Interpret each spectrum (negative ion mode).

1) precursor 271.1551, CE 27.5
(271.155, 999) [precursor]
(211.134, 490) [C12H19O3- loss of C2H4O2]
(99.045, 386) [C5H7O2-]
(209.155, 356) [C13H21O2- loss of CH2O3]
(171.103, 354) [C9H15O3-]
(59.014, 240) [C2H3O2-]
(253.145, 219) [C14H21O4- loss of H2O]
(239.129, 103) [C13H19O4- loss of CH4O]
(235.134, 84)
(183.139, 55) [C11H19O2- loss of C3H4O3]
(85.029, 54) [C4H5O2-]
(71.050, 52) [C4H7O-]
(221.118, 49) [C13H17O3- loss of CH6O2]
(197.118, 42)
(174.017, 36)
(83.050, 33) [C5H7O-]
(67.019, 32) [C4H3O-]
(227.166, 32) [C13H23O3- loss of CO2]
(73.030, 31) [C3H5O2-]
(176.989, 26)
(185.118, 26) [C10H17O3- loss of C4H6O2]
(212.138, 26)
(112.986, 24)
(125.024, 23) [C6H5O3-]
(109.030, 22) [C6H5O2-]
(253.169, 22)
(193.124, 21) [C12H17O2- loss of C2H6O3]
(71.014, 19)
Call: Composition C14H23O5-; not identified further. Confidence 1.00.

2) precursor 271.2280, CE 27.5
(271.228, 999) [precursor]
(225.222, 599) [C15H29O- loss of CH2O2]
(223.207, 38) [C15H27O- loss of CH4O2]
(226.226, 33)
(253.217, 17)
Call: Composition C16H31O3-; not identified further. Likely class: Fatty Acyls. Confidence 1.00.

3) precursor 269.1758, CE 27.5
(269.176, 999) [precursor]
(251.165, 79) [C15H23O3- loss of H2O]
(125.097, 48) [C8H13O-]
(207.175, 35) [C14H23O- loss of CH2O3]
(141.092, 31) [C8H13O2-]
(200.105, 28)
(113.097, 26) [C7H13O-]
(97.066, 24) [C6H9O-]
(171.103, 20) [C9H15O3- loss of C6H10O]
(186.956, 19)
(153.092, 18) [C9H13O2-]
(223.170, 17)
(225.186, 16) [C14H25O2- loss of CO2]
(99.081, 12) [C6H11O-]
(233.155, 11) [C15H21O2- loss of 2 H2O]
(151.077, 10) [C9H11O2-]
(59.014, 9) [C2H3O2-]
(117.035, 9) [C8H5O-]
(87.009, 8) [C3H3O3-]
(197.191, 8) [C13H25O- loss of C2O3]
(107.014, 7)
(115.076, 7) [C6H11O2-]
(123.082, 7) [C8H11O-]
(57.034, 6) [C3H5O-]
(83.050, 6) [C5H7O-]
(143.108, 6) [C8H15O2-]
(169.087, 6) [C9H13O3-]
(85.030, 5) [C4H5O2-]
Call: Composition C15H25O4-; not identified further. Confidence 0.99.

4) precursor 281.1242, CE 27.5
(59.014, 999) [C2H3O2-]
(221.102, 31)
(61.988, 24)
(150.043, 21)
Call: Composition C11H21O8-; not identified further. Confidence 1.00.

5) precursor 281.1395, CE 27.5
(205.123, 999) [C13H17O2- loss of C2H4O3]
(163.113, 374) [C11H15O-]
(59.014, 325) [C2H3O2-]
(237.149, 300)
(95.050, 141) [C6H7O-]
(123.082, 111) [C8H11O-]
(187.113, 64) [C13H15O- loss of C2H6O4]
(97.066, 60) [C6H9O-]
(93.035, 59) [C6H5O-]
(57.034, 57) [C3H5O-]
(107.050, 56) [C7H7O-]
(206.126, 44)
(109.066, 42) [C7H9O-]
(137.097, 38)
(149.097, 38)
(67.019, 36)
(135.082, 36)
(249.113, 35)
(83.050, 29)
(106.042, 29)
(81.035, 28)
(281.142, 28) [precursor]
(161.097, 27)
(221.066, 21)
(61.988, 20)
(71.014, 20)
(177.129, 20)
Call: Likely formula C15H22O5 ([M-H]-, ion C15H21O5-). Confidence 0.98.

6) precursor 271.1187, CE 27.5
(195.103, 999) [C11H15O3- loss of C2H4O3]
(68.998, 638) [C3HO2-]
(125.097, 467) [C8H13O-]
(271.118, 464) [precursor]
(227.129, 457) [C12H19O4- loss of CO2]
(151.113, 367) [C10H15O-]
(153.092, 302) [C9H13O2-]
(221.119, 216)
(167.108, 195) [C10H15O2-]
(97.066, 170) [C6H9O-]
(229.144, 160)
(177.092, 153) [C11H13O2- loss of C2H6O4]
(57.035, 150) [C3H5O-]
(239.129, 132)
(59.014, 119) [C2H3O2-]
(85.029, 104) [C4H5O2-]
(83.050, 68) [C5H7O-]
(149.097, 67) [C10H13O-]
(165.092, 63) [C10H13O2-]
(197.118, 63) [C11H17O3- loss of C2H2O3]
(123.082, 56) [C8H11O-]
(137.097, 52) [C9H13O-]
(211.134, 44)
(71.014, 42) [C3H3O2-]
(171.103, 39)
(199.134, 39)
(81.034, 37)
(174.018, 32)
Call: Likely formula C13H20O6 ([M-H]-, ion C13H19O6-). Confidence 0.97.

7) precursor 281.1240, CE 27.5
(59.014, 999) [C2H3O2-]
(61.988, 292)
(96.960, 31)
(167.021, 31)
(101.024, 26)
(221.102, 25)
(71.014, 23)
Call: Composition C11H21O8-; not identified further. Confidence 1.00.

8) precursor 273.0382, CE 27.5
(273.038, 999) [precursor]
(78.959, 654) [O3P-]
(110.985, 533) [CH4O4P-]
(241.012, 158) [C6H10O8P- loss of CH4O]
(96.969, 35) [H2O4P-]
(168.999, 33)
(195.015, 33)
(212.972, 20)
(157.035, 16)
(125.009, 15)
Call: Likely formula C7H15O9P ([M-H]-, ion C7H14O9P-). Confidence 0.99.
Possible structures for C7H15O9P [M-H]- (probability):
- COP(=O)(O)OC1C(O)C(O)C(O)C(O)C1O: 0.47
- COP(=O)(O)OC1OC(CO)C(O)C(O)C1O: 0.13
- COP(=O)(O)OCC1OC(O)C(O)C(O)C1O: 0.04
- something else: 0.36

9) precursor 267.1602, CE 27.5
(223.170, 999) [C14H23O2- loss of CO2]
(267.160, 600) [precursor]
(205.160, 160) [C14H21O- loss of CH2O3]
(249.149, 68)
(224.173, 39)
(59.014, 36)
Call: Likely formula C15H24O4 ([M-H]-, ion C15H23O4-). Confidence 0.99.

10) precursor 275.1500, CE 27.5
(207.102, 999) [C12H15O3- loss of CH8O3]
(109.066, 867) [C7H9O-]
(163.113, 414) [C11H15O-]
(71.014, 403) [C3H3O2-]
(59.014, 344) [C2H3O2-]
(225.114, 246) [C12H17O4- loss of CH6O2]
(181.123, 140) [C11H17O2- loss of C2H6O4]
(134.037, 135) [C8H6O2-•]
(97.029, 130) [C5H5O2-]
(83.050, 125) [C5H7O-]
(142.027, 118) [C6H6O4-•]
(135.081, 108) [C9H11O-]
(171.103, 91) [C9H15O3-]
(243.123, 86)
(199.133, 80)
(81.034, 72) [C5H5O-]
(208.105, 72)
(161.097, 64) [C11H13O-]
(121.066, 61) [C8H9O-]
(125.097, 53) [C8H13O-]
(136.053, 49)
(110.069, 45)
(133.029, 44) [C8H5O2-]
(110.037, 43)
(95.050, 38)
(57.034, 37)
(145.102, 34)
(99.009, 33)
Call: Likely formula C13H24O6 ([M-H]-, ion C13H23O6-). Confidence 0.96.

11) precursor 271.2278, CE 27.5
(271.228, 999) [precursor]
(225.223, 46) [C15H29O- loss of CH2O2]
(253.217, 15)
(269.213, 9)
Call: Composition C16H31O3-; not identified further. Likely class: Fatty Acyls. Confidence 1.00.

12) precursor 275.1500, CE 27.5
(207.103, 999) [C12H15O3- loss of CH8O3]
(134.037, 924) [C8H6O2-•]
(109.066, 836) [C7H9O-]
(163.113, 528) [C11H15O-]
(71.014, 467) [C3H3O2-]
(59.014, 301) [C2H3O2-]
(133.029, 274) [C8H5O2-]
(225.113, 274) [C12H17O4- loss of CH6O2]
(181.124, 208) [C11H17O2- loss of C2H6O4]
(97.030, 156) [C5H5O2-]
(171.102, 130) [C9H15O3-]
(177.019, 115)
(135.081, 106) [C9H11O-]
(83.050, 104) [C5H7O-]
(81.034, 87) [C5H5O-]
(162.032, 87)
(97.066, 84) [C6H9O-]
(142.027, 82)
(135.045, 78) [C8H7O2-]
(121.066, 73) [C8H9O-]
(161.097, 72) [C11H13O-]
(199.134, 72) [C11H19O3- loss of C2H4O3]
(208.106, 65)
(178.027, 64)
(125.097, 60) [C8H13O-]
(243.123, 59)
(136.053, 54)
(95.050, 51) [C6H7O-]
Call: Likely formula C13H24O6 ([M-H]-, ion C13H23O6-). Confidence 0.95.

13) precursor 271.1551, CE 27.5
(271.155, 999) [precursor]
(211.134, 490) [C12H19O3- loss of C2H4O2]
(99.045, 386) [C5H7O2-]
(209.155, 356) [C13H21O2- loss of CH2O3]
(171.103, 354) [C9H15O3-]
(59.014, 240) [C2H3O2-]
(253.145, 219) [C14H21O4- loss of H2O]
(239.129, 103) [C13H19O4- loss of CH4O]
(235.134, 84)
(183.139, 55) [C11H19O2- loss of C3H4O3]
(85.029, 54) [C4H5O2-]
(71.050, 52) [C4H7O-]
(221.118, 49) [C13H17O3- loss of CH6O2]
(197.118, 42)
(174.017, 36)
(83.050, 33) [C5H7O-]
(67.019, 32) [C4H3O-]
(227.166, 32) [C13H23O3- loss of CO2]
(73.030, 31) [C3H5O2-]
(176.989, 26)
(185.118, 26) [C10H17O3- loss of C4H6O2]
(212.138, 26)
(112.986, 24)
(125.024, 23) [C6H5O3-]
(109.030, 22) [C6H5O2-]
(253.169, 22)
(193.124, 21) [C12H17O2- loss of C2H6O3]
(71.014, 19)
Call: Composition C14H23O5-; not identified further. Confidence 1.00.

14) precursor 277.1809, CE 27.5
(277.181, 999) [precursor]
(151.113, 174) [C10H15O-]
(233.191, 109) [C16H25O- loss of CO2]
(194.928, 72)
(165.128, 60) [C11H17O-]
(259.170, 59)
(59.014, 43) [C2H3O2-]
(152.918, 33)
(121.030, 25) [C7H5O2-]
(194.956, 19)
(207.139, 16) [C13H19O2- loss of C4H6O]
(233.154, 14)
(112.986, 12)
(205.160, 12) [C14H21O- loss of C3H4O2]
(212.939, 12)
(71.014, 11) [C3H3O2-]
(96.960, 9)
(195.933, 9)
(61.988, 7)
(85.029, 7) [C4H5O2-]
(134.073, 7)
(149.097, 7) [C10H13O-]
(152.116, 7)
(191.145, 7) [C13H19O- loss of C4H6O2]
(83.958, 6)
(163.112, 6)
(118.942, 5)
(140.149, 5)
Call: Likely formula C17H26O3 ([M-H]-, ion C17H25O3-). Likely class: Fatty Acyls. Confidence 0.96.
Possible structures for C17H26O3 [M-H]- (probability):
- CC1=CCCC2C(CCCCCCC(=O)O)C(=O)CC12: 0.11
- CCC=CCC1C(=O)C=CC1CCCCCCC(=O)O (in silico): 0.06
- CC1(C)C2CC(CC=CCCCC(=O)O)C(C=O)C1C2: 0.04
- something else: 0.79

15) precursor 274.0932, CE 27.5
(274.093, 999) [precursor]
(89.024, 985) [C3H5O3-]
(100.040, 102) [C4H6NO2-]
(71.014, 88) [C3H3O2-]
(58.030, 59) [C2H4NO-]
(202.072, 46)
(232.083, 45) [C9H14NO6- loss of C2H2O]
(112.040, 39)
(142.051, 38)
(59.014, 28)
(87.009, 27)
(99.009, 21)
Call: Likely formula C11H17NO7 ([M-H]-, ion C11H16NO7-). Confidence 0.99.
Possible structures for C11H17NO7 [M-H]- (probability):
- CC(O)=NC1C2OCC(O2)C(O)C1OC(C)C(=O)O: 0.43
- CC(=O)NC1C2COC(O2)C(O)C1OC(C)C(=O)O: 0.06
- something else: 0.51

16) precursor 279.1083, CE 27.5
(279.108, 999) [precursor]
(117.056, 600) [C5H9O3-]
(59.014, 357) [C2H3O2-]
(89.024, 196) [C3H5O3-]
(71.014, 186) [C3H3O2-]
(105.019, 162) [C3H5O4-]
(101.024, 138) [C4H5O3-]
(119.035, 87) [C4H7O4-]
(113.024, 85) [C5H5O3-]
(71.050, 78) [C4H7O-]
(85.029, 56) [C4H5O2-]
(99.045, 49) [C5H7O2-]
(87.009, 47) [C3H3O3-]
(173.045, 34)
(243.062, 33)
(191.055, 30)
(72.993, 27) [C2HO3-]
(159.066, 21)
(73.029, 19)
(80.965, 19)
(112.988, 19)
(142.998, 19)
(99.009, 18)
(75.009, 16)
(83.014, 16)
(101.061, 16)
(58.006, 15)
(110.025, 15)
Call: Likely formula C11H20O8 ([M-H]-, ion C11H19O8-). Likely class: Fatty Acyls. Confidence 0.97.

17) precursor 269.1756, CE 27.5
(269.176, 999) [precursor]
(83.014, 232) [C4H3O2-]
(125.097, 95) [C8H13O-]
(251.165, 78)
(175.113, 52) [C12H15O- loss of C3H10O3]
(62.964, 51)
(193.123, 35) [C12H17O2- loss of C3H8O2]
(200.105, 33)
(97.066, 31) [C6H9O-]
(113.097, 31) [C7H13O-]
(207.176, 31) [C14H23O- loss of CH2O3]
(237.114, 31)
(141.092, 26) [C8H13O2-]
(171.102, 25) [C9H15O3- loss of C6H10O]
(85.029, 24) [C4H5O2-]
(167.107, 21) [C10H15O2-]
(123.082, 16) [C8H11O-]
(99.081, 15) [C6H11O-]
(153.092, 15) [C9H13O2-]
(186.956, 15)
(223.170, 15) [C14H23O2- loss of CH2O2]
(225.186, 14)
(59.014, 13) [C2H3O2-]
(117.034, 13) [C8H5O-]
(121.029, 13) [C7H5O2-]
(225.150, 13) [C13H21O3- loss of C2H4O]
(83.050, 12) [C5H7O-]
(57.034, 11) [C3H5O-]
Call: Composition C15H25O4-; not identified further. Confidence 0.99.

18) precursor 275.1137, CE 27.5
(173.045, 999) [C7H9O5-]
(101.061, 343) [C5H9O2-]
(93.035, 241) [C6H5O-]
(275.114, 224) [precursor]
(137.025, 53) [C7H5O3-]
(111.045, 51) [C6H7O2-]
(155.035, 49) [C7H7O4-]
(67.019, 43) [C4H3O-]
(71.014, 35)
(174.049, 30)
(59.014, 24)
Call: Composition C12H19O7-; not identified further. Likely class: Organooxygen compounds. Confidence 1.00.

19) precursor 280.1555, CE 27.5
(280.155, 999) [precursor]
(236.166, 345) [C14H22NO2- loss of CO2]
(218.155, 147) [C14H20NO- loss of CH2O3]
(59.014, 86) [C2H3O2-]
(262.145, 58)
(200.012, 22)
(237.169, 20)
(97.029, 16) [C5H5O2-]
(171.102, 16)
(263.166, 15)
(208.134, 13)
(61.988, 11)
(190.124, 11)
(71.050, 9)
(109.066, 9)
(221.067, 9)
(96.961, 8)
(70.002, 7)
(97.066, 7)
Call: Likely formula C15H23NO4 ([M-H]-, ion C15H22NO4-). Confidence 0.99.

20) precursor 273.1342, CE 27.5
(241.108, 999) [C12H17O5- loss of CH4O]
(169.123, 925) [C10H17O2-]
(197.118, 191) [C11H17O3- loss of C2H4O3]
(273.135, 58) [precursor]
(242.111, 44)
(170.127, 34)
(171.103, 26)
(83.014, 21)
Call: Likely formula C13H22O6 ([M-H]-, ion C13H21O6-). Confidence 0.98.

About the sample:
Organism listed for the study: Broussonetia papyrifera
MS platform: Q Exactive
Dataset: Reference metabolome of Broussonetia papyrifera, several tissues, redundant spectra removed
